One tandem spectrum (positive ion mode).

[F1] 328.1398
88.039 (76.51) (C3H6NO2+)
93.070 (9.01) (C7H9+)
109.065 (11.63) (C7H9O+)
112.040 (12.71) (C5H6NO2+)
138.055 (10.00) (C7H8NO2+)
150.091 (12.94) (C9H12NO+)
155.070 (10.27) (C8H11O3+)
159.081 (85.99) (C11H11O+)
173.097 (18.02) (C12H13O+)
191.107 (16.08) (C12H15O2+)
196.097 (17.61) (C10H14NO3+)
205.086 (20.90) (C12H13O3+)
218.117 (14.55) (C13H16NO2+)
223.097 (9.08) (C12H15O4+)
237.112 (9.38) (C13H17O4+ loss of C2H5NO3)
246.113 (26.59) (C14H16NO3+ loss of CH6O4)
263.906 (9.75)
264.124 (30.20) (C14H18NO4+ loss of CH2O2 + H2O)
282.134 (10.60) (C14H20NO5+ loss of CH2O2)
292.118 (14.92) (C15H18NO5+ loss of 2 H2O)
310.129 (82.52) (C15H20NO6+ loss of H2O)
328.140 (100.00) (C15H22NO7+ (precursor))
ID: Ion C15H22NO7+, likely [M+H]+ of C15H21NO7; structure open. Class: Carboxylic acids and derivatives. It comes off at 1.7 min.
Structure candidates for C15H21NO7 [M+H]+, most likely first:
10% CC(=CC1OC(=O)C(C)C1O)C1CNC(C(=O)O)C1CC(=O)O
90% not listed

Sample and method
Acquired on: Q Exactive
Study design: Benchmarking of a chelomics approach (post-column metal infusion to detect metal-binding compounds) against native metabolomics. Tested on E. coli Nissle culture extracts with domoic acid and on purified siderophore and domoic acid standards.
Run type: standard
Material: domoic acid standard
Study: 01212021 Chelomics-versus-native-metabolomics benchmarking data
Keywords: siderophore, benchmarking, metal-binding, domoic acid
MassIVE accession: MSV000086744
